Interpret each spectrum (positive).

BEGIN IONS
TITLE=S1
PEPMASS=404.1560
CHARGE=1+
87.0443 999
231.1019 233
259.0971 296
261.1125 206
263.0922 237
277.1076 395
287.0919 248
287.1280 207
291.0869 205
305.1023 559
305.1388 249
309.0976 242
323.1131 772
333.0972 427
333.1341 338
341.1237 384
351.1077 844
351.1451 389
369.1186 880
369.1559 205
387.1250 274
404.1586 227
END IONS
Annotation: Ion C17H26NO10+, likely [M+NH4]+ of C17H22O10; structure open. RT 197 s.
Peak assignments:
- 404.1586 C17H26NO10+ (precursor)
- 369.1186 C17H21O9+ loss of H2O + NH3
- 351.1077 C17H19O8+ loss of 2 H2O + NH3
- 341.1237 C16H21O8+ loss of CH5NO2
- 333.0972 C17H17O7+ loss of H9NO3
- 323.1131 C16H19O7+ loss of CH7NO3
- 309.0976 C15H17O7+ loss of C2H9NO3
- 305.1023 C16H17O6+ loss of CH9NO4
- 291.0869 C15H15O6+
- 287.0919 C16H15O5+
- 277.1076 C15H17O5+
- 263.0922 C14H15O5+
- 261.1125 C15H17O4+
- 259.0971 C15H15O4+
- 231.1019 C14H15O3+
- 87.0443 C4H7O2+

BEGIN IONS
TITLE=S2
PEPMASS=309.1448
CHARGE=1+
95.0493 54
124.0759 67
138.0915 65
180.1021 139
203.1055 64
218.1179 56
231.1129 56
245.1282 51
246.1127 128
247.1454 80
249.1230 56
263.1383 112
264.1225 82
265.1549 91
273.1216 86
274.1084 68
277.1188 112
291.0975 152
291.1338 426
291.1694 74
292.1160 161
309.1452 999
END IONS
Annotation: The ion is C15H21N2O5+. RT 199 s.
Peak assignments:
- 309.1452 C15H21N2O5+ (precursor)
- 291.1338 C15H19N2O4+ loss of H2O
- 277.1188 C14H17N2O4+ loss of CH4O
- 274.1084 C15H16NO4+ loss of H2O + NH3
- 265.1549 C14H21N2O3+ loss of CO2
- 264.1225 C14H18NO4+ loss of CH3NO
- 249.1230 C13H17N2O3+ loss of C2H4O2
- 246.1127 C14H16NO3+ loss of CH5NO2
- 245.1282 C14H17N2O2+ loss of CH2O2 + H2O
- 231.1129 C13H15N2O2+ loss of C2H6O3
- 218.1179 C13H16NO2+ loss of C2H5NO3
- 180.1021 C10H14NO2+
- 138.0915 C8H12NO+
- 124.0759 C7H10NO+
- 95.0493 C6H7O+

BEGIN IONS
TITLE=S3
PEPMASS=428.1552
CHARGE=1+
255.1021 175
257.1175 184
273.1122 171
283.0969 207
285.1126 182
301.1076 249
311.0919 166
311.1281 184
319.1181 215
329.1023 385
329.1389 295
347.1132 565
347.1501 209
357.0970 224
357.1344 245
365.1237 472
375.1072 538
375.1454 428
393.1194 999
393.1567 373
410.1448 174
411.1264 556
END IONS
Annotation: Ion C19H26NO10+, likely [M+NH4]+ of C19H22O10; structure open. RT 199 s.
Peak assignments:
- 410.1448 C19H24NO9+ loss of H2O
- 393.1194 C19H21O9+ loss of H2O + NH3
- 375.1072 C19H19O8+ loss of 2 H2O + NH3
- 365.1237 C18H21O8+ loss of CH5NO2
- 357.0970 C19H17O7+ loss of H9NO3
- 347.1132 C18H19O7+ loss of CH7NO3
- 329.1023 C18H17O6+ loss of CH9NO4
- 319.1181 C17H19O6+
- 311.0919 C18H15O5+
- 301.1076 C17H17O5+
- 285.1126 C17H17O4+
- 283.0969 C17H15O4+
- 273.1122 C16H17O4+
- 257.1175 C16H17O3+
- 255.1021 C16H15O3+

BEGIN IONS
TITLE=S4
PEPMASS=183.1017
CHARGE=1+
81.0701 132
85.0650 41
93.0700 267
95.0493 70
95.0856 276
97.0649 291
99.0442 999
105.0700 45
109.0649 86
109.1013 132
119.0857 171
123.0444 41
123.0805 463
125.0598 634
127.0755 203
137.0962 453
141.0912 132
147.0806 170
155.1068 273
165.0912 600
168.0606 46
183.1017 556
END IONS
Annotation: The ion is C10H15O3+. RT 200 s.
Peak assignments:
- 183.1017 C10H15O3+ (precursor)
- 165.0912 C10H13O2+ loss of H2O
- 155.1068 C9H15O2+ loss of CO
- 147.0806 C10H11O+ loss of 2 H2O
- 141.0912 C8H13O2+ loss of C2H2O
- 137.0962 C9H13O+ loss of CH2O2
- 127.0755 C7H11O2+ loss of C3H4O
- 125.0598 C7H9O2+ loss of C3H6O
- 123.0805 C8H11O+ loss of C2H4O2
- 123.0444 C7H7O2+ loss of C3H8O
- 119.0857 C9H11+ loss of CH2O2 + H2O
- 109.1013 C8H13+ loss of C2H2O3
- 109.0649 C7H9O+ loss of C3H6O2
- 105.0700 C8H9+ loss of C2H6O3
- 99.0442 C5H7O2+ loss of C5H8O
- 97.0649 C6H9O+ loss of C4H6O2
- 95.0856 C7H11+ loss of C3H4O3
- 95.0493 C6H7O+ loss of C4H8O2
- 93.0700 C7H9+ loss of C3H6O3
- 85.0650 C5H9O+ loss of C5H6O2
- 81.0701 C6H9+

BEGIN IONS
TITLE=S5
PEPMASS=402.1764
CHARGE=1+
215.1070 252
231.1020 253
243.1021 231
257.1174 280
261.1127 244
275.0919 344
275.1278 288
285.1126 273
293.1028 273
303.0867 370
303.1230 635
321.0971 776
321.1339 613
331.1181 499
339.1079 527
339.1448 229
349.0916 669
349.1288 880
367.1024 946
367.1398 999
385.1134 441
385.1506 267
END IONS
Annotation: Ion C18H28NO9+, likely [M+NH4]+ of C18H24O9; structure open. RT 202 s.
Peak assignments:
- 385.1506 C18H25O9+ loss of NH3
- 367.1398 C18H23O8+ loss of H2O + NH3
- 349.1288 C18H21O7+ loss of 2 H2O + NH3
- 339.1448 C17H23O7+ loss of CH5NO2
- 339.1079 C16H19O8+ loss of C2H9NO
- 331.1181 C18H19O6+ loss of H9NO3
- 321.1339 C17H21O6+ loss of CH7NO3
- 321.0971 C16H17O7+ loss of C2H11NO2
- 303.1230 C17H19O5+ loss of CH9NO4
- 303.0867 C16H15O6+ loss of C2H13NO3
- 293.1028 C15H17O6+
- 285.1126 C17H17O4+
- 275.1278 C16H19O4+
- 275.0919 C15H15O5+
- 261.1127 C15H17O4+
- 257.1174 C16H17O3+
- 243.1021 C15H15O3+
- 215.1070 C14H15O2+

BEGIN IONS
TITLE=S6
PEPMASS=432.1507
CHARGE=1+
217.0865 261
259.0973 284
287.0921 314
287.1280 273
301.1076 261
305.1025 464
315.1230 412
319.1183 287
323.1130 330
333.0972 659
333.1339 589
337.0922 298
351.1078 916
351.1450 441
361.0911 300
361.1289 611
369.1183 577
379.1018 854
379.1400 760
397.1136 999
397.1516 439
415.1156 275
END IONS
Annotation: Ion C18H26NO11+, likely [M+NH4]+ of C18H22O11; structure open. RT 203 s.
Peak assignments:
- 397.1136 C18H21O10+ loss of H2O + NH3
- 379.1018 C18H19O9+ loss of 2 H2O + NH3
- 369.1183 C17H21O9+ loss of CH5NO2
- 361.0911 C18H17O8+ loss of H9NO3
- 351.1078 C17H19O8+ loss of CH7NO3
- 337.0922 C16H17O8+ loss of C2H9NO3
- 333.0972 C17H17O7+ loss of CH9NO4
- 323.1130 C16H19O7+
- 319.1183 C17H19O6+
- 305.1025 C16H17O6+
- 301.1076 C17H17O5+
- 287.1280 C17H19O4+
- 287.0921 C16H15O5+
- 259.0973 C15H15O4+
- 217.0865 C13H13O3+

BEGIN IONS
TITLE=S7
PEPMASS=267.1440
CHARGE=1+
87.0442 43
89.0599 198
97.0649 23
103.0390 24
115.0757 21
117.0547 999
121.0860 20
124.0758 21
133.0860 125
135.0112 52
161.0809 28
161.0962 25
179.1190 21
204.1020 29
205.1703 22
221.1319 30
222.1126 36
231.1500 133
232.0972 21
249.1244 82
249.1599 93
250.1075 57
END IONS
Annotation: Ion C11H23O7+, likely [M+H]+ of C11H22O7; structure open. Class: Carboxylic acids and derivatives. RT 206 s.
Peak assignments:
- 133.0860 C6H13O3+
- 117.0547 C5H9O3+
- 89.0599 C4H9O2+
- 87.0442 C4H7O2+

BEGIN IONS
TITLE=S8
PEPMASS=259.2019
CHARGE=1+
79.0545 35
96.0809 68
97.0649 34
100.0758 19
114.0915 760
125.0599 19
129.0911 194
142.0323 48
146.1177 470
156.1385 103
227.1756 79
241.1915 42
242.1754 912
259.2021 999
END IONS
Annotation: Ion C13H27N2O3+, likely [M+H]+ of C13H26N2O3; structure open. Class: Fatty Acyls. RT 209 s.
Chance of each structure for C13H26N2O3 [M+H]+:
- methyl 6-(6-aminohexanoylamino)hexanoate, COC(=O)CCCCCNC(=O)CCCCCN (in silico), p=0.21
- other, p=0.79
Peak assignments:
- 259.2021 C13H27N2O3+ (precursor)
- 242.1754 C13H24NO3+ loss of NH3
- 241.1915 C13H25N2O2+ loss of H2O
- 227.1756 C12H23N2O2+ loss of CH4O
- 156.1385 C9H18NO+
- 146.1177 C7H16NO2+
- 129.0911 C7H13O2+
- 114.0915 C6H12NO+
- 96.0809 C6H10N+

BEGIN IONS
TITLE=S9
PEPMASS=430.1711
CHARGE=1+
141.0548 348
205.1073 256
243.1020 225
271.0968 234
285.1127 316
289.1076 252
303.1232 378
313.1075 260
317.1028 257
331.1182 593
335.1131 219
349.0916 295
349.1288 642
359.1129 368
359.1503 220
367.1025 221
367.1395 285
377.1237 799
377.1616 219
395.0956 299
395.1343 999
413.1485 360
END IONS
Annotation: Ion C19H28NO10+, likely [M+NH4]+ of C19H24O10; structure open. RT 213 s.
Peak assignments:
- 395.1343 C19H23O9+ loss of H2O + NH3
- 377.1237 C19H21O8+ loss of 2 H2O + NH3
- 367.1395 C18H23O8+ loss of CH5NO2
- 367.1025 C17H19O9+ loss of C2H9NO
- 359.1129 C19H19O7+ loss of H9NO3
- 349.1288 C18H21O7+ loss of CH7NO3
- 349.0916 C17H17O8+ loss of C2H11NO2
- 335.1131 C17H19O7+ loss of C2H9NO3
- 331.1182 C18H19O6+ loss of CH9NO4
- 317.1028 C17H17O6+
- 313.1075 C18H17O5+
- 303.1232 C17H19O5+
- 289.1076 C16H17O5+
- 285.1127 C17H17O4+
- 271.0968 C16H15O4+
- 205.1073 C9H17O5+
- 141.0548 C7H9O3+

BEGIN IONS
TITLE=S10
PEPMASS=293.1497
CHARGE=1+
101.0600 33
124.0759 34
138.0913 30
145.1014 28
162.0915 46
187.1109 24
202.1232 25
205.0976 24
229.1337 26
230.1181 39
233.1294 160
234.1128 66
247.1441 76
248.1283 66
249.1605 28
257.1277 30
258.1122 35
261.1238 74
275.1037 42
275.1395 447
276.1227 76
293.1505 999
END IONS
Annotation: The ion is C15H21N2O4+. RT 214 s.
Peak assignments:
- 293.1505 C15H21N2O4+ (precursor)
- 276.1227 C15H18NO4+ loss of NH3
- 275.1395 C15H19N2O3+ loss of H2O
- 261.1238 C14H17N2O3+ loss of CH4O
- 258.1122 C15H16NO3+ loss of H2O + NH3
- 249.1605 C14H21N2O2+ loss of CO2
- 248.1283 C14H18NO3+ loss of CH3NO
- 247.1441 C14H19N2O2+ loss of CH2O2
- 234.1128 C13H16NO3+ loss of C2H5NO
- 233.1294 C13H17N2O2+ loss of C2H4O2
- 230.1181 C14H16NO2+ loss of CH5NO2
- 229.1337 C14H17N2O+ loss of CH2O2 + H2O
- 205.0976 C11H13N2O2+ loss of C4H8O2
- 202.1232 C13H16NO+ loss of C2H5NO3
- 162.0915 C10H12NO+
- 145.1014 C11H13+
- 138.0913 C8H12NO+
- 124.0759 C7H10NO+
- 101.0600 C5H9O2+

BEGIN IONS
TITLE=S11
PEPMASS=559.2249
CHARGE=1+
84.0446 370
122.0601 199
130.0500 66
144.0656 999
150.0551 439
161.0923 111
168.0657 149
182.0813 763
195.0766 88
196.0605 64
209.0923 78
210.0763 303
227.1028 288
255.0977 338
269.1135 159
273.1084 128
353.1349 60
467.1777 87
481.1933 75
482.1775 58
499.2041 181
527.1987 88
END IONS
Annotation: Ion C23H35N4O12+, likely [M+H]+ of C23H34N4O12; structure open. RT 214 s.
Peak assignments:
- 527.1987 C22H31N4O11+ loss of CH4O
- 499.2041 C21H31N4O10+ loss of C2H4O2
- 482.1775 C21H28N3O10+ loss of C2H7NO2
- 481.1933 C21H29N4O9+ loss of C2H6O3
- 467.1777 C20H27N4O9+ loss of C3H8O3
- 353.1349 C16H21N2O7+
- 273.1084 C11H17N2O6+
- 269.1135 C12H17N2O5+
- 255.0977 C11H15N2O5+
- 227.1028 C10H15N2O4+
- 210.0763 C10H12NO4+
- 209.0923 C10H13N2O3+
- 196.0605 C9H10NO4+
- 195.0766 C9H11N2O3+
- 182.0813 C9H12NO3+
- 168.0657 C8H10NO3+
- 161.0923 C6H13N2O3+
- 150.0551 C8H8NO2+
- 144.0656 C6H10NO3+
- 130.0500 C5H8NO3+
- 122.0601 C7H8NO+
- 84.0446 C4H6NO+

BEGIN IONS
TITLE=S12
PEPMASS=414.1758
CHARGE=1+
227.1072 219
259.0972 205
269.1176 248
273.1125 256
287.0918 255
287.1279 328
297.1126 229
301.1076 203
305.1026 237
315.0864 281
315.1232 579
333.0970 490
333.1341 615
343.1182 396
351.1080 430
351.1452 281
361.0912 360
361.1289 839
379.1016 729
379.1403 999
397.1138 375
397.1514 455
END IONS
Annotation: Ion C19H28NO9+, likely [M+NH4]+ of C19H24O9; structure open. RT 215 s.
Peak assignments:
- 379.1403 C19H23O8+ loss of H2O + NH3
- 361.1289 C19H21O7+ loss of 2 H2O + NH3
- 351.1452 C18H23O7+ loss of CH5NO2
- 351.1080 C17H19O8+ loss of C2H9NO
- 343.1182 C19H19O6+ loss of H9NO3
- 333.1341 C18H21O6+ loss of CH7NO3
- 333.0970 C17H17O7+ loss of C2H11NO2
- 315.1232 C18H19O5+ loss of CH9NO4
- 315.0864 C17H15O6+ loss of C2H13NO3
- 305.1026 C16H17O6+
- 301.1076 C17H17O5+
- 297.1126 C18H17O4+
- 287.1279 C17H19O4+
- 287.0918 C16H15O5+
- 273.1125 C16H17O4+
- 269.1176 C17H17O3+
- 227.1072 C15H15O2+

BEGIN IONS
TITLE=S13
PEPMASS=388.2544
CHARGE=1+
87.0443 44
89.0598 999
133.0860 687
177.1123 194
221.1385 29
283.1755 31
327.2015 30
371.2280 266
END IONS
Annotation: C16H34O9, seen as [M+NH4]+; assigned to Octaethylene glycol, OCCOCCOCCOCCOCCOCCOCCOCCO. Class: Organooxygen compounds. RT 216 s.
Chance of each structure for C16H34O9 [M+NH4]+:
- Octaethylene glycol, OCCOCCOCCOCCOCCOCCOCCOCCO, p=0.91
- other, p=0.09
Peak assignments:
- 371.2280 C16H35O9+ loss of NH3
- 177.1123 C8H17O4+
- 133.0860 C6H13O3+
- 89.0598 C4H9O2+
- 87.0443 C4H7O2+

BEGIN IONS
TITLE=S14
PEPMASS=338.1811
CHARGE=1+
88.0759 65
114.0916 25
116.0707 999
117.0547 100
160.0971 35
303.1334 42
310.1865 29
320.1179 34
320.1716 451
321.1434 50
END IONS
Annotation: Best ion formula, uncertain: C14H28NO8+. RT 218 s.
Peak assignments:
- 320.1716 C14H26NO7+ loss of H2O
- 117.0547 C5H9O3+
- 116.0707 C5H10NO2+
- 88.0759 C4H10NO+

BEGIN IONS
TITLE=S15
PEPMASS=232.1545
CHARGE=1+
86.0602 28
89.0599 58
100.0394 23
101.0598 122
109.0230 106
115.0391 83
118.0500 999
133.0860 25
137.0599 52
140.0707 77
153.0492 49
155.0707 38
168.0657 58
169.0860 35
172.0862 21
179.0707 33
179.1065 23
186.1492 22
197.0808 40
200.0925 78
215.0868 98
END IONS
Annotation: The ion is C11H22NO4+. RT 218 s.
Peak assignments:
- 137.0599 C8H9O2+ loss of C3H13NO2
- 118.0500 C4H8NO3+
- 115.0391 C5H7O3+
- 101.0598 C5H9O2+
- 89.0599 C4H9O2+

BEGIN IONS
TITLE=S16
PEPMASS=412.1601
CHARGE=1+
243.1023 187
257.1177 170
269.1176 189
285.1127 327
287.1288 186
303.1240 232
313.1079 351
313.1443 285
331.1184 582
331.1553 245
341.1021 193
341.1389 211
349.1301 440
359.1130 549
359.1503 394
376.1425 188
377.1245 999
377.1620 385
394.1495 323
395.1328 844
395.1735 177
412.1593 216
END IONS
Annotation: The ion is C19H26NO9+. RT 222 s.
Peak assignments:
- 412.1593 C19H26NO9+ (precursor)
- 394.1495 C19H24NO8+ loss of H2O
- 377.1245 C19H21O8+ loss of H2O + NH3
- 359.1130 C19H19O7+ loss of 2 H2O + NH3
- 341.1021 C19H17O6+ loss of H9NO3
- 331.1184 C18H19O6+ loss of CH7NO3
- 313.1079 C18H17O5+ loss of CH9NO4
- 303.1240 C17H19O5+
- 287.1288 C17H19O4+
- 285.1127 C17H17O4+
- 269.1176 C17H17O3+
- 257.1177 C16H17O3+
- 243.1023 C15H15O3+

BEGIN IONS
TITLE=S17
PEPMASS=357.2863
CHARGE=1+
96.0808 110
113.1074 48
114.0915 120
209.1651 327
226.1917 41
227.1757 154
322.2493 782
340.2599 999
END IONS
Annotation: The ion is C18H37N4O3+. RT 224 s.
Chance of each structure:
- O=C1CCCCCNC(=O)CCCCCNC(=O)CCCCCN1 as [M+NH4]+, p=0.22
- NCCCCCC(=O)NCCCCCC(=O)NCCCCCC(N)=O as [M+H]+ (in silico), p=0.05
- other, p=0.73
Peak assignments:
- 340.2599 C18H34N3O3+ loss of NH3
- 322.2493 C18H32N3O2+ loss of H2O + NH3
- 227.1757 C12H23N2O2+
- 226.1917 C12H24N3O+
- 209.1651 C12H21N2O+
- 114.0915 C6H12NO+
- 113.1074 C6H13N2+
- 96.0808 C6H10N+

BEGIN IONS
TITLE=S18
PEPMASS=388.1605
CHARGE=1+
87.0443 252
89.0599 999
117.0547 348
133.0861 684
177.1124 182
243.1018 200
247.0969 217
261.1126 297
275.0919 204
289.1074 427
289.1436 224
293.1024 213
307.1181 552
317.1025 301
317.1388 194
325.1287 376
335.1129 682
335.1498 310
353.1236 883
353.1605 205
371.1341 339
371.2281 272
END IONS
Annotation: Ion C17H26NO9+, likely [M+NH4]+ of C17H22O9; structure open. RT 228 s.
Peak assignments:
- 371.1341 C17H23O9+ loss of NH3
- 353.1236 C17H21O8+ loss of H2O + NH3
- 335.1129 C17H19O7+ loss of 2 H2O + NH3
- 325.1287 C16H21O7+ loss of CH5NO2
- 317.1025 C17H17O6+ loss of H9NO3
- 307.1181 C16H19O6+ loss of CH7NO3
- 293.1024 C15H17O6+ loss of C2H9NO3
- 289.1074 C16H17O5+ loss of CH9NO4
- 275.0919 C15H15O5+
- 261.1126 C15H17O4+
- 247.0969 C14H15O4+
- 243.1018 C15H15O3+
- 177.1124 C8H17O4+
- 133.0861 C6H13O3+
- 117.0547 C5H9O3+
- 89.0599 C4H9O2+
- 87.0443 C4H7O2+

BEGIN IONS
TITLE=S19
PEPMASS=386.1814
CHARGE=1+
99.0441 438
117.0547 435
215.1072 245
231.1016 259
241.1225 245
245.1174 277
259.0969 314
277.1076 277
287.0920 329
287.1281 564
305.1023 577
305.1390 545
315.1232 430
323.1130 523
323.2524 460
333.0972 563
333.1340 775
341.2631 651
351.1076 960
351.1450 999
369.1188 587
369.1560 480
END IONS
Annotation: Ion C18H28NO8+, likely [M+NH4]+ of C18H24O8; structure open. RT 231 s.
Peak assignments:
- 369.1560 C18H25O8+ loss of NH3
- 351.1450 C18H23O7+ loss of H2O + NH3
- 333.1340 C18H21O6+ loss of 2 H2O + NH3
- 323.1130 C16H19O7+ loss of C2H9NO
- 315.1232 C18H19O5+ loss of H9NO3
- 305.1390 C17H21O5+ loss of CH7NO3
- 305.1023 C16H17O6+ loss of C2H11NO2
- 287.1281 C17H19O4+ loss of CH9NO4
- 287.0920 C16H15O5+ loss of C2H13NO3
- 277.1076 C15H17O5+
- 259.0969 C15H15O4+
- 245.1174 C15H17O3+
- 241.1225 C16H17O2+
- 117.0547 C5H9O3+
- 99.0441 C5H7O2+

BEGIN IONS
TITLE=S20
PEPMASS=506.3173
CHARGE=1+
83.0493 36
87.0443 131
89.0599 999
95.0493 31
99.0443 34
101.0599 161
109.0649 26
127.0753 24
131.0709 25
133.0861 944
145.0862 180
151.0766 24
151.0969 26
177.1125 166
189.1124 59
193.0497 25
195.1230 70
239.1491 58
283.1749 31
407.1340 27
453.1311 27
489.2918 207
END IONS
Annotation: Ion C21H48NO12+, likely [M+NH4]+ of C21H44O12; structure open. RT 234 s.
Chance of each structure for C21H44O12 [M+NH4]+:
- OCCOCCOCCOCCOCCOCC(O)COCCOCCOCCOCCO (in silico), p=0.06
- OCCOCCOCCOCCOCCOCCOCC(O)COCCOCCOCCO (in silico), p=0.06
- other, p=0.88
Peak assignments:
- 489.2918 C21H45O12+ loss of NH3
- 239.1491 C10H23O6+
- 195.1230 C8H19O5+
- 189.1124 C9H17O4+
- 177.1125 C8H17O4+
- 145.0862 C7H13O3+
- 133.0861 C6H13O3+
- 101.0599 C5H9O2+
- 89.0599 C4H9O2+
- 87.0443 C4H7O2+

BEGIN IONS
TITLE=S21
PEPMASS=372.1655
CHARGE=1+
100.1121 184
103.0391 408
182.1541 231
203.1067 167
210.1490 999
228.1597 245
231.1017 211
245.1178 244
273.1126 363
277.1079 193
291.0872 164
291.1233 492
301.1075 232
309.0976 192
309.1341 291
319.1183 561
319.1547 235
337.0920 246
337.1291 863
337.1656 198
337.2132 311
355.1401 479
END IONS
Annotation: The ion is C17H26NO8+. RT 236 s.
Peak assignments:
- 355.1401 C17H23O8+ loss of NH3
- 337.1291 C17H21O7+ loss of H2O + NH3
- 319.1183 C17H19O6+ loss of 2 H2O + NH3
- 309.1341 C16H21O6+ loss of CH5NO2
- 309.0976 C15H17O7+ loss of C2H9NO
- 301.1075 C17H17O5+ loss of H9NO3
- 291.1233 C16H19O5+ loss of CH7NO3
- 291.0872 C15H15O6+ loss of C2H11NO2
- 277.1079 C15H17O5+ loss of C2H9NO3
- 273.1126 C16H17O4+ loss of CH9NO4
- 245.1178 C15H17O3+
- 231.1017 C14H15O3+
- 228.1597 C12H22NO3+
- 210.1490 C12H20NO2+
- 203.1067 C13H15O2+
- 182.1541 C11H20NO+
- 103.0391 C4H7O3+

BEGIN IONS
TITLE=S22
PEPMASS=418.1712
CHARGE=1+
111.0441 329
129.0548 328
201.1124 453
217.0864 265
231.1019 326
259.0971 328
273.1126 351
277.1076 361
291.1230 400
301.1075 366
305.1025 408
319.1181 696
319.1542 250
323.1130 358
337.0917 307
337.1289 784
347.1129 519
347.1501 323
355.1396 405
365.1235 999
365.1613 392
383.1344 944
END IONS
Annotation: Ion C18H28NO10+, likely [M+NH4]+ of C18H24O10; structure open. RT 237 s.
Peak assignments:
- 383.1344 C18H23O9+ loss of H2O + NH3
- 365.1235 C18H21O8+ loss of 2 H2O + NH3
- 355.1396 C17H23O8+ loss of CH5NO2
- 347.1129 C18H19O7+ loss of H9NO3
- 337.1289 C17H21O7+ loss of CH7NO3
- 337.0917 C16H17O8+ loss of C2H11NO2
- 323.1130 C16H19O7+ loss of C2H9NO3
- 319.1181 C17H19O6+ loss of CH9NO4
- 305.1025 C16H17O6+
- 301.1075 C17H17O5+
- 291.1230 C16H19O5+
- 277.1076 C15H17O5+
- 273.1126 C16H17O4+
- 259.0971 C15H15O4+
- 217.0864 C13H13O3+
- 201.1124 C10H17O4+
- 129.0548 C6H9O3+
- 111.0441 C6H7O2+

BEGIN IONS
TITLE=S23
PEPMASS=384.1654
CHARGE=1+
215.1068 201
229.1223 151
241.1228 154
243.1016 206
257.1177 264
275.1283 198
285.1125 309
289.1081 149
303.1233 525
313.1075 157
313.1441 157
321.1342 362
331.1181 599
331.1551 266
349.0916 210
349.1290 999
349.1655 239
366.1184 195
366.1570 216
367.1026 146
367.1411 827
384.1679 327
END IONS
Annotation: Ion C18H26NO8+, likely [M+NH4]+ of C18H22O8; structure open. RT 238 s.
Peak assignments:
- 384.1679 C18H26NO8+ (precursor)
- 349.1290 C18H21O7+ loss of H2O + NH3
- 331.1181 C18H19O6+ loss of 2 H2O + NH3
- 321.1342 C17H21O6+ loss of CH5NO2
- 313.1075 C18H17O5+ loss of H9NO3
- 303.1233 C17H19O5+ loss of CH7NO3
- 289.1081 C16H17O5+ loss of C2H9NO3
- 285.1125 C17H17O4+ loss of CH9NO4
- 275.1283 C16H19O4+
- 257.1177 C16H17O3+
- 243.1016 C15H15O3+
- 241.1228 C16H17O2+
- 229.1223 C15H17O2+
- 215.1068 C14H15O2+

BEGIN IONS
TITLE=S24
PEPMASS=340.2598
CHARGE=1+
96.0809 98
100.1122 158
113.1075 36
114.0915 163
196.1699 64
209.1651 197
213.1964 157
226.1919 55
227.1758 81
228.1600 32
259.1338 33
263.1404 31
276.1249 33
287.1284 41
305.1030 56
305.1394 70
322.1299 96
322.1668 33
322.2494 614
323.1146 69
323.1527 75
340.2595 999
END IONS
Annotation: Ion C18H34N3O3+, likely [M+H]+ of C18H33N3O3; structure open. RT 240 s.
Chance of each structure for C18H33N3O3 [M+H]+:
- O=C1CCCCCNC(=O)CCCCC(=O)NCCCCCCN1 (in silico), p=0.17
- O=C1CCCCCNC(=O)CCCCCNC(=O)CCCCCN1, p=0.12
- other, p=0.71
Peak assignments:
- 340.2595 C18H34N3O3+ (precursor)
- 322.2494 C18H32N3O2+ loss of H2O
- 228.1600 C12H22NO3+
- 227.1758 C12H23N2O2+
- 226.1919 C12H24N3O+
- 213.1964 C12H25N2O+
- 209.1651 C12H21N2O+
- 196.1699 C12H22NO+
- 114.0915 C6H12NO+
- 113.1075 C6H13N2+
- 100.1122 C6H14N+
- 96.0809 C6H10N+

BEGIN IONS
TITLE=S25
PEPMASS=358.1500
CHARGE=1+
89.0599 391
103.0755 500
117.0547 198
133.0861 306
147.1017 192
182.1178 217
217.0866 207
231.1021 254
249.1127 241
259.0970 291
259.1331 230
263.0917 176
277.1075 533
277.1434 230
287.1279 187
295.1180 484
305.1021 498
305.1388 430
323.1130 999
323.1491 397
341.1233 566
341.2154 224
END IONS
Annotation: The ion is C16H24NO8+. RT 245 s.
Peak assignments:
- 341.1233 C16H21O8+ loss of NH3
- 323.1130 C16H19O7+ loss of H2O + NH3
- 305.1021 C16H17O6+ loss of 2 H2O + NH3
- 295.1180 C15H19O6+ loss of CH5NO2
- 277.1075 C15H17O5+ loss of CH7NO3
- 263.0917 C14H15O5+ loss of C2H9NO3
- 259.0970 C15H15O4+ loss of CH9NO4
- 249.1127 C14H17O4+
- 231.1021 C14H15O3+
- 217.0866 C13H13O3+
- 182.1178 C10H16NO2+
- 147.1017 C7H15O3+
- 133.0861 C6H13O3+
- 117.0547 C5H9O3+
- 103.0755 C5H11O2+
- 89.0599 C4H9O2+

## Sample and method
Source given for the study: environmental samples
Mass spectrometer: Q Exactive
Study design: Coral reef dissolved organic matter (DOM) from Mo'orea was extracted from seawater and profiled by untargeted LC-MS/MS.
Method: Q Exactive LC-MS/MS, PPL extract
Setting: coral reef, Mo'orea
Material: seawater DOM (PPL extract)
Dataset: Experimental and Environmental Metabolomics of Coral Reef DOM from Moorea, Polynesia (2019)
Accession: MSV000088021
